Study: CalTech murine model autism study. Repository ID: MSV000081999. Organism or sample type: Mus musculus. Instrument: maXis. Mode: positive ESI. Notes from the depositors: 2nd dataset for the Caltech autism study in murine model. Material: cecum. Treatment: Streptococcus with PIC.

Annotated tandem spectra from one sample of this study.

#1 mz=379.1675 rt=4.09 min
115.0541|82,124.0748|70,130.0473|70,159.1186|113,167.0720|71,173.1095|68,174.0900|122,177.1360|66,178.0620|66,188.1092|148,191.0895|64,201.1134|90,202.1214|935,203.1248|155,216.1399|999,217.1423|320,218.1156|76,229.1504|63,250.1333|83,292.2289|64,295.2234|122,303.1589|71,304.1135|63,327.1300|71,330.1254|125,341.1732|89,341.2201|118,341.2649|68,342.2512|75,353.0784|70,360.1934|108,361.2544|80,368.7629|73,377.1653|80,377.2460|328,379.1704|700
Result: Not annotated.

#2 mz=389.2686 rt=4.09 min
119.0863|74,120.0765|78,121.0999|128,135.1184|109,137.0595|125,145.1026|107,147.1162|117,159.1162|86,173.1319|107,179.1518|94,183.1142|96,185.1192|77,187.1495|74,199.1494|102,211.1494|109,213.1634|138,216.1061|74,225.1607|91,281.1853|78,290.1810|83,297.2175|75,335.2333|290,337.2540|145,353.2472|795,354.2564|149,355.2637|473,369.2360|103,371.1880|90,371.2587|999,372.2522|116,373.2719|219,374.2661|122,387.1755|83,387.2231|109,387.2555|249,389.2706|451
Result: The ion is C24H37O4+. Class: Steroids and steroid derivatives.
Annotated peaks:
  119.0863 = C9H11+
  121.0999 = C9H13+
  137.0595 = C8H9O2+
  145.1026 = C11H13+
  147.1162 = C11H15+
  159.1162 = C12H15+
  173.1319 = C13H17+
  187.1495 = C14H19+
  199.1494 = C15H19+
  211.1494 = C16H19+
  213.1634 = C16H21+
  353.2472 = C24H33O2+ loss of 2 H2O
  371.2587 = C24H35O3+ loss of H2O
  389.2706 = C24H37O4+ precursor

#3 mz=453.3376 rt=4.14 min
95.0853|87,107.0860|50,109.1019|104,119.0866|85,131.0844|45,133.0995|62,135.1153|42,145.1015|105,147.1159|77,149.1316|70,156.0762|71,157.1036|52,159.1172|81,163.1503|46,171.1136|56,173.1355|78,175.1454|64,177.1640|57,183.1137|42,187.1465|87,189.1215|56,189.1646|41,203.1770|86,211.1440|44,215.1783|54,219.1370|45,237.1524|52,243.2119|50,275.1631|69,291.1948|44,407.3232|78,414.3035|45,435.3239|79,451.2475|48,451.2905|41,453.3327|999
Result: The ion is C30H45O3+.
Annotated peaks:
  95.0853 = C7H11+
  107.0860 = C8H11+
  109.1019 = C8H13+
  119.0866 = C9H11+
  131.0844 = C10H11+
  145.1015 = C11H13+
  147.1159 = C11H15+
  149.1316 = C11H17+
  159.1172 = C12H15+
  177.1640 = C13H21+
  189.1646 = C14H21+
  215.1783 = C16H23+
  219.1370 = C14H19O2+
  243.2119 = C18H27+
  275.1631 = C17H23O3+
  291.1948 = C18H27O3+
  435.3239 = C30H43O2+ loss of H2O
  453.3327 = C30H45O3+ precursor

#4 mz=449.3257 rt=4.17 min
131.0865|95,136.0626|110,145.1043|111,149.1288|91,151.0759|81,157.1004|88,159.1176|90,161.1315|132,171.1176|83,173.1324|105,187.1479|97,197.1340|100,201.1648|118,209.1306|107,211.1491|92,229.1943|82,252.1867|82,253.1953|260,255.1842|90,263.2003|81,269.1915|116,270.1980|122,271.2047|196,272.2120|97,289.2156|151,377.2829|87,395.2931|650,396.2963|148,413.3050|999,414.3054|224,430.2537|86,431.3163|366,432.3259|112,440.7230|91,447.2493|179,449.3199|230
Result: The ion is C27H45O5+. Class: Steroids and steroid derivatives.
Annotated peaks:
  131.0865 = C10H11+
  151.0759 = C9H11O2+
  157.1004 = C12H13+
  159.1176 = C12H15+
  161.1315 = C12H17+
  171.1176 = C13H15+
  173.1324 = C13H17+
  187.1479 = C14H19+
  197.1340 = C15H17+
  201.1648 = C15H21+
  211.1491 = C16H19+
  229.1943 = C17H25+
  263.2003 = C17H27O2+
  271.2047 = C19H27O+
  289.2156 = C19H29O2+
  377.2829 = C27H37O+ loss of H8O4
  395.2931 = C27H39O2+ loss of 3 H2O
  413.3050 = C27H41O3+ loss of 2 H2O
  431.3163 = C27H43O4+ loss of H2O
Candidates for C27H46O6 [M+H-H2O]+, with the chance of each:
  CC(CCCC(C)C1C(O)CC2C3C(O)CC4CC(O)CCC4(C)C3CC(O)C21C)C(=O)O 0.10
  something else 0.90

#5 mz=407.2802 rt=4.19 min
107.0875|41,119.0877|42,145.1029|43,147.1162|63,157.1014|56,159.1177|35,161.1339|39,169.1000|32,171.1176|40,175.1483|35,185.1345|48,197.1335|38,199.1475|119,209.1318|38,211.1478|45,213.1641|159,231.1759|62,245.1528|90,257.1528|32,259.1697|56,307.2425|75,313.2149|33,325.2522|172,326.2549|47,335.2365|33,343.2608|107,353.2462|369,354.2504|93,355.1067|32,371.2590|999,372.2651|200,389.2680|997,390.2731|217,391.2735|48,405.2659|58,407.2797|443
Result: Tentative: 3-alpha-7-beta-12-keto (C24H38O5, [M+H]+), CC(CCC(=O)O)C1CCC2C3C(O)CC4CC(O)CCC4(C)C3CC(=O)C12C, or a close isomer. (Lipids and lipid-like molecules > Steroids and steroid derivatives).
Annotated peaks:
  147.1162 = C11H15+
  157.1014 = C12H13+
  159.1177 = C12H15+
  161.1339 = C12H17+
  171.1176 = C13H15+
  175.1483 = C13H19+
  197.1335 = C15H17+
  199.1475 = C15H19+
  209.1318 = C16H17+
  211.1478 = C16H19+
  213.1641 = C16H21+
  231.1759 = C16H23O+
  245.1528 = C16H21O2+
  259.1697 = C17H23O2+
  307.2425 = C23H31+
  325.2522 = C23H33O+ loss of CH6O4
  335.2365 = C24H31O+ loss of H8O4
  343.2608 = C23H35O2+ loss of CH2O2 + H2O
  353.2462 = C24H33O2+ loss of 3 H2O
  371.2590 = C24H35O3+ loss of 2 H2O
  389.2680 = C24H37O4+ loss of H2O
  407.2797 = C24H39O5+ precursor
